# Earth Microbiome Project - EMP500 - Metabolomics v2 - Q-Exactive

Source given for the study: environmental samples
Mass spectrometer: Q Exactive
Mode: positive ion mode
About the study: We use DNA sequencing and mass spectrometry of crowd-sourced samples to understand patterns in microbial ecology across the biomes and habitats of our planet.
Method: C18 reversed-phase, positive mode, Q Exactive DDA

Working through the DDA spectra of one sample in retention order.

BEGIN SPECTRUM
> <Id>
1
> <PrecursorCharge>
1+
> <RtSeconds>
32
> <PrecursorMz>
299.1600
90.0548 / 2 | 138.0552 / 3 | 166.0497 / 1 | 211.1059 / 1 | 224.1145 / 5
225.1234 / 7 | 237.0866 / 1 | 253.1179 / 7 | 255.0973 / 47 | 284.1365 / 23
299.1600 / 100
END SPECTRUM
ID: C14H23N2O5+; most likely C14H22N2O5 as [M+H]+. No structure assigned.
Fragment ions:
- 90.0548 C3H8NO2+
- 138.0552 C7H8NO2+
- 224.1145 C11H16N2O3+•
- 225.1234 C11H17N2O3+
- 253.1179 C12H17N2O4+
- 255.0973 C11H15N2O5+
- 284.1365 C13H20N2O5+•
- 299.1600 precursor

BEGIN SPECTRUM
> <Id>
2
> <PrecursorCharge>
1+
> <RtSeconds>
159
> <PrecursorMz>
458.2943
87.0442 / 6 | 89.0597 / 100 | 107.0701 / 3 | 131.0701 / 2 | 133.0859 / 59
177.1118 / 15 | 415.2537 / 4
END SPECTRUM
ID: C20H44NO10+; most likely C20H40O10 as [M+NH4]+. No structure assigned. Class: Organooxygen compounds.
Fragment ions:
- 87.0442 C4H7O2+
- 89.0597 C4H9O2+
- 133.0859 C6H13O3+
- 177.1118 C8H17O4+
- 415.2537 C18H39O10+
Ranked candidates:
- 15% 1,4,7,10,13,16,19,22,25,28-decaoxacyclotriacontane, C1COCCOCCOCCOCCOCCOCCOCCOCCOCCO1 as [M+NH4]+
- 11% NCCOCCOCCOCCOCCOCCOCCOCCOCCOCCO as [M+H]+
- 8% C=COCCOCCOCCOCCOCCOCCOCCOCCOCCO as [M+NH4]+ (in silico)
- 66% something else

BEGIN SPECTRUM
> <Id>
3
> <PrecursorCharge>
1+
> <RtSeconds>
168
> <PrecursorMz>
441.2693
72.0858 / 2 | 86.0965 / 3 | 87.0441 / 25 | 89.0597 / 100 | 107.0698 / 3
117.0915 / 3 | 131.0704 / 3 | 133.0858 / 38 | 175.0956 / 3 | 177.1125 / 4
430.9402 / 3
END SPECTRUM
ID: The ion is C20H41O10+.
Fragment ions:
- 87.0441 C4H7O2+
- 89.0597 C4H9O2+
- 133.0858 C6H13O3+
Ranked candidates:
- 20% decaethylene glycol, OCCOCCOCCOCCOCCOCCOCCOCCOCCOCCO as [M+H-H2O]+
- 10% CCOCCOCCOCCOCCOCCOCCOCCOCCC(=O)OC as [M+H]+
- 7% C=COCCOCCOCCOCCOCCOCCOCCOCCOCCO as [M+H]+ (in silico)
- 5% 1,4,7,10,13,16,19,22,25,28-decaoxacyclotriacontane, C1COCCOCCOCCOCCOCCOCCOCCOCCOCCO1 as [M+H]+
- 58% something else

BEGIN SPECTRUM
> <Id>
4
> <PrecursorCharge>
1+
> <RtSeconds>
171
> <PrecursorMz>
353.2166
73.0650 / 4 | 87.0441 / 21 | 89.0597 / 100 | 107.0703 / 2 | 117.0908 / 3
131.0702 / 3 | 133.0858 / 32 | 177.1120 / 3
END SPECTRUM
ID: The ion is C16H33O8+.
Fragment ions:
- 87.0441 C4H7O2+
- 89.0597 C4H9O2+
- 133.0858 C6H13O3+
Ranked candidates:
- 40% Octaethylene glycol, OCCOCCOCCOCCOCCOCCOCCOCCO as [M+H-H2O]+
- 39% 1,4,7,10,13,16,19,22-octaoxacyclotetracosane, C1COCCOCCOCCOCCOCCOCCOCCO1 as [M+H]+
- 21% something else

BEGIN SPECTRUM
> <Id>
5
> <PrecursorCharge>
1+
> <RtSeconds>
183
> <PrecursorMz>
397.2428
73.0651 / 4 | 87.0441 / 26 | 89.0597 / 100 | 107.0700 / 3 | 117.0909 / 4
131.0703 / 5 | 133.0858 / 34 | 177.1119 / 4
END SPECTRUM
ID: Ion formula probably C18H37O9+.
Fragment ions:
- 73.0651 C4H9O+
- 87.0441 C4H7O2+
- 89.0597 C4H9O2+
- 131.0703 C6H11O3+
- 133.0858 C6H13O3+
- 177.1119 C8H17O4+
Ranked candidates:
- 29% Nonaethylene glycol, OCCOCCOCCOCCOCCOCCOCCOCCOCCO as [M+H-H2O]+
- 23% C=COCCOCCOCCOCCOCCOCCOCCOCCO as [M+H]+
- 11% 1,4,7,10,13,16,19,22,25-nonaoxacycloheptacosane, C1COCCOCCOCCOCCOCCOCCOCCOCCO1 as [M+H]+
- 6% CCOCCOCCOCCOCCOCCOCCOCCC(=O)OC as [M+H]+
- 31% something else

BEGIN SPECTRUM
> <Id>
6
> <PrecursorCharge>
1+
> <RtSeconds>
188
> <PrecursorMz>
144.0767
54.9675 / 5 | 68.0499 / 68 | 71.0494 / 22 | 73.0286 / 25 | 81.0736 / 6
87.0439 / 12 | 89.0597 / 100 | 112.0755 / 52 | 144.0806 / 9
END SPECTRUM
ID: The ion is C5H10N3O2+.
Fragment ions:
- 68.0499 C4H6N+
- 71.0494 C4H7O+
- 73.0286 C3H5O2+
- 87.0439 C4H7O2+
- 89.0597 C4H9O2+

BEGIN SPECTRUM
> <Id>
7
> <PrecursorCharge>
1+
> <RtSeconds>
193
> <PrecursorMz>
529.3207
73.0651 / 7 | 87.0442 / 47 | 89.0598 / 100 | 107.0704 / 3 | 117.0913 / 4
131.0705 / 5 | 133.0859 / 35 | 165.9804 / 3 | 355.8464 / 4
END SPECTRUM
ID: The ion is C24H49O12+.
Fragment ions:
- 73.0651 C4H9O+
- 87.0442 C4H7O2+
- 89.0598 C4H9O2+
- 131.0705 C6H11O3+
- 133.0859 C6H13O3+
Ranked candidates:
- 25% dodecaethylene glycol, OCCOCCOCCOCCOCCOCCOCCOCCOCCOCCOCCOCCO as [M+H-H2O]+
- 23% C=COCCOCCOCCOCCOCCOCCOCCOCCOCCOCCOCCO as [M+H]+
- 9% CCOCCOCCOCCOCCOCCOCCOCCOCCOCCOCCC(=O)OC as [M+H]+
- 4% 18-Crown-6, C1COCCOCCOCCOCCOCCO1 as [2M+H]+
- 3% C1COCCOCCOCCOCCOCCOCCOCCOCCOCCOCCOCCO1 as [M+H]+
- 36% something else

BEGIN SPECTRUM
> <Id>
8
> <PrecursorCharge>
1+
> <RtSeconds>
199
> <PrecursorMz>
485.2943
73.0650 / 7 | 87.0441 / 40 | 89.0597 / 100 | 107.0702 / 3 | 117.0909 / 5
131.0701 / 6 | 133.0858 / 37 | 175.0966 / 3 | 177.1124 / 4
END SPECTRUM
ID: The ion is C22H45O11+.
Fragment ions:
- 73.0650 C4H9O+
- 87.0441 C4H7O2+
- 89.0597 C4H9O2+
- 117.0909 C6H13O2+
- 131.0701 C6H11O3+
- 133.0858 C6H13O3+
- 177.1124 C8H17O4+

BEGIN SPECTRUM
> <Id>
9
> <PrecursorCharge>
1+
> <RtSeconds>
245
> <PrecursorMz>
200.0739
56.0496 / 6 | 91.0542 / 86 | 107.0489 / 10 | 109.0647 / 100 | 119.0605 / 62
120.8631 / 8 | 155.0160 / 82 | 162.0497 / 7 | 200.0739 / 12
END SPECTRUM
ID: The ion is C9H14NO2S+.
Fragment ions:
- 56.0496 C3H6N+
- 91.0542 C7H7+
- 107.0489 C7H7O+
- 109.0647 C7H9O+
- 155.0160 C7H7O2S+
- 200.0739 precursor

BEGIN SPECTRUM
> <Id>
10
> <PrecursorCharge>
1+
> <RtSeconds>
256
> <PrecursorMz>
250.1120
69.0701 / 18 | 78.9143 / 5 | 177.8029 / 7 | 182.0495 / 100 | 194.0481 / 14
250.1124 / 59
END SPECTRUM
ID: C11H16N5S+; most likely C11H15N5S as [M+H]+. No structure assigned.
Fragment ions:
- 69.0701 C5H9+
- 182.0495 C6H8N5S+
- 250.1124 precursor
Ranked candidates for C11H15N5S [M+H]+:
- 22% N-(3-methylbut-2-enyl)-2-methylsulfanyl-7H-purin-6-amine, CSc1nc(NCC=C(C)C)c2[nH]cnc2n1
- 78% something else

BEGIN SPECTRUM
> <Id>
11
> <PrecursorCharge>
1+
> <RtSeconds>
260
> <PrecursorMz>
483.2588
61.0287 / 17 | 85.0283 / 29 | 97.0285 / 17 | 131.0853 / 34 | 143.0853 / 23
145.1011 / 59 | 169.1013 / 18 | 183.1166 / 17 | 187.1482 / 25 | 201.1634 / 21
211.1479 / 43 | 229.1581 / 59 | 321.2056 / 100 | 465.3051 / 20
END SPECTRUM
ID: The ion is C25H39O9+.
Fragment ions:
- 61.0287 C2H5O2+
- 85.0283 C4H5O2+
- 97.0285 C5H5O2+
- 131.0853 C10H11+
- 143.0853 C11H11+
- 145.1011 C11H13+
- 169.1013 C13H13+
- 183.1166 C14H15+
- 187.1482 C14H19+
- 201.1634 C15H21+
- 211.1479 C16H19+
- 229.1581 C16H21O+
- 321.2056 C19H29O4+

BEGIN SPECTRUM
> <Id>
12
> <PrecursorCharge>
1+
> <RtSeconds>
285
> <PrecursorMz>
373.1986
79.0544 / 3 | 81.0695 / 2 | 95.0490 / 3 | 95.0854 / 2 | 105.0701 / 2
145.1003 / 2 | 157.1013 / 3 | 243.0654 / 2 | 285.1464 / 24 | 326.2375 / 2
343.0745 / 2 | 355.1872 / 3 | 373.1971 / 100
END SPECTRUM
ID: C20H30NaO5+; most likely C20H30O5 as [M+Na]+. No structure assigned.
Fragment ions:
- 79.0544 C6H7+
- 81.0695 C6H9+
- 95.0490 C6H7O+
- 95.0854 C7H11+
- 105.0701 C8H9+
- 145.1003 C11H13+
- 157.1013 C12H13+
- 285.1464 C16H22NaO3+
- 355.1872 C20H28NaO4+
- 373.1971 precursor

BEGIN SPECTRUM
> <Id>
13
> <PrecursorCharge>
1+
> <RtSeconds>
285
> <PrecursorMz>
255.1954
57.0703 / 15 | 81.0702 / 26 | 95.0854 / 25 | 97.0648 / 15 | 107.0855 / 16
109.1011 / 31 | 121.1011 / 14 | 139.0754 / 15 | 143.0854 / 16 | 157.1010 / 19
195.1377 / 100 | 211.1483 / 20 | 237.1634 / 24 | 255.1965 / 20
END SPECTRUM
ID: The ion is C15H27O3+.
Fragment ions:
- 57.0703 C4H9+
- 81.0702 C6H9+
- 95.0854 C7H11+
- 97.0648 C6H9O+
- 107.0855 C8H11+
- 109.1011 C8H13+
- 121.1011 C9H13+
- 139.0754 C8H11O2+
- 157.1010 C12H13+
- 195.1377 C12H19O2+
- 255.1965 precursor

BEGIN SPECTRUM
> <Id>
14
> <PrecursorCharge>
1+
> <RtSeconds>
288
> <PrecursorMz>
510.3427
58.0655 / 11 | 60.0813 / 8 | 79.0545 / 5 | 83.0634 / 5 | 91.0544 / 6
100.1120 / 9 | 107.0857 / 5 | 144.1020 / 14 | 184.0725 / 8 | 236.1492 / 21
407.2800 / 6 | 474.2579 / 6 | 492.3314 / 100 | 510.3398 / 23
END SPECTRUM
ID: C28H48NO7+; most likely C28H47NO7 as [M+H]+. No structure assigned.
Fragment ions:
- 58.0655 C3H8N+
- 60.0813 C3H10N+
- 79.0545 C6H7+
- 91.0544 C7H7+
- 100.1120 C6H14N+
- 107.0857 C8H11+
- 144.1020 C7H14NO2+
- 236.1492 C10H22NO5+
- 407.2800 C24H39O5+
- 492.3314 C28H46NO6+
- 510.3398 precursor

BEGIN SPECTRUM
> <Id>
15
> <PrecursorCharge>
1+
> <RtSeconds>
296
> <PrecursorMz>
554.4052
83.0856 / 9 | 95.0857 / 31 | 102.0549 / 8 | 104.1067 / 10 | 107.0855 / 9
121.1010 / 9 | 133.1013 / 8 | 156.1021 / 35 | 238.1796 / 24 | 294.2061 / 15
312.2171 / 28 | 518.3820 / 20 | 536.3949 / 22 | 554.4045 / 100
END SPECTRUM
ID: Ion formula probably C31H56NO7+.
Fragment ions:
- 83.0856 C6H11+
- 95.0857 C7H11+
- 102.0549 C4H8NO2+
- 104.1067 C5H14NO+
- 107.0855 C8H11+
- 121.1010 C9H13+
- 133.1013 C10H13+
- 156.1021 C8H14NO2+
- 238.1796 C14H24NO2+
- 294.2061 C17H28NO3+
- 312.2171 C17H30NO4+
- 536.3949 C31H54NO6+
- 554.4045 precursor

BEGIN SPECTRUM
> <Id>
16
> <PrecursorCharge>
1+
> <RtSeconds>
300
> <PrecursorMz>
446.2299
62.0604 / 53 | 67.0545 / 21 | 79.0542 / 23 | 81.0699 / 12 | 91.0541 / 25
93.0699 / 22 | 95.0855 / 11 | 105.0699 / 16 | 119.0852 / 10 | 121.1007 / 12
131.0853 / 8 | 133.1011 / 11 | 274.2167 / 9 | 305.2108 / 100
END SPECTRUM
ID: [M+H]+ of LPE 16:4, C21H36NO7P (rule-based lipid annotation).
Fragment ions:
- 62.0604 C2H8NO+
- 67.0545 C5H7+
- 79.0542 C6H7+
- 81.0699 C6H9+
- 91.0541 C7H7+
- 93.0699 C7H9+
- 95.0855 C7H11+
- 105.0699 C8H9+
- 119.0852 C9H11+
- 121.1007 C9H13+
- 131.0853 C10H11+
- 133.1011 C10H13+
- 274.2167 C18H28NO+
- 305.2108 C19H29O3+

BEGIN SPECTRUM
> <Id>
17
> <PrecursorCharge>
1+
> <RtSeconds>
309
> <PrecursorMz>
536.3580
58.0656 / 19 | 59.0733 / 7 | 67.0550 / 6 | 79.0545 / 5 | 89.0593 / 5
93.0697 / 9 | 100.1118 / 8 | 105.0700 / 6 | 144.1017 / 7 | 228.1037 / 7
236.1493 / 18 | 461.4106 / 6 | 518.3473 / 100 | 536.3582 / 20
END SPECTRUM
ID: C30H50NO7+; most likely C30H49NO7 as [M+H]+. No structure assigned.
Fragment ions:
- 58.0656 C3H8N+
- 67.0550 C5H7+
- 79.0545 C6H7+
- 93.0697 C7H9+
- 100.1118 C6H14N+
- 105.0700 C8H9+
- 144.1017 C7H14NO2+
- 236.1493 C10H22NO5+
- 518.3473 C30H48NO6+
- 536.3582 precursor

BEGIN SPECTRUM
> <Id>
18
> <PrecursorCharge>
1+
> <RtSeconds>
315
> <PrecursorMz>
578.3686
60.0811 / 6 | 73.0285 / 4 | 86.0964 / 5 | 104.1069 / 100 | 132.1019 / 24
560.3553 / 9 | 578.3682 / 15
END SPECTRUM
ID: Ion formula probably C32H52NO8+.
Fragment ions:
- 60.0811 C3H10N+
- 86.0964 C5H12N+
- 104.1069 C5H14NO+
- 132.1019 C6H14NO2+
- 578.3682 precursor

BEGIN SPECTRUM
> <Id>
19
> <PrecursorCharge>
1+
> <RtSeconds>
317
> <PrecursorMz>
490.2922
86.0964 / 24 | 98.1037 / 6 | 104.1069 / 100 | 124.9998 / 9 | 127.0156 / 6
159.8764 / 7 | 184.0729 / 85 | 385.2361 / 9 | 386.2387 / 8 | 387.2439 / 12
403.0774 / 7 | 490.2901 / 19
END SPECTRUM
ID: Lipid: LPC 16:3 (C24H44NO7P, [M+H]+). The chain is known only by its carbons and double bonds.
Fragment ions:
- 86.0964 C5H12N+
- 104.1069 C5H14NO+
- 124.9998 C2H6O4P+
- 127.0156 C2H8O4P+
- 184.0729 C5H15NO4P+
- 385.2361 C24H33O4+
- 490.2901 precursor

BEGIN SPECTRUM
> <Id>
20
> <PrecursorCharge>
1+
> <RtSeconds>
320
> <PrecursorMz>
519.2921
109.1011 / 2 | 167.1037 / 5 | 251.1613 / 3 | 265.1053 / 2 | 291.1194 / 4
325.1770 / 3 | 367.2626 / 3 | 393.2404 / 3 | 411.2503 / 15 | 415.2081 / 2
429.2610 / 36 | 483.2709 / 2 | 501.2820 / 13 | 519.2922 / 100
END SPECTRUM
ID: C27H44NaO8+; most likely C27H44O8 as [M+Na]+. No structure assigned.
Fragment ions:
- 109.1011 C8H13+
- 167.1037 C8H16NaO2+
- 251.1613 C13H24NaO3+
- 265.1053 C12H18NaO5+
- 291.1194 C14H20NaO5+
- 325.1770 C19H26NaO3+
- 367.2626 C25H35O2+
- 411.2503 C24H36NaO4+
- 415.2081 C22H32NaO6+
- 429.2610 C24H38NaO5+
- 501.2820 C27H42NaO7+
- 519.2922 precursor
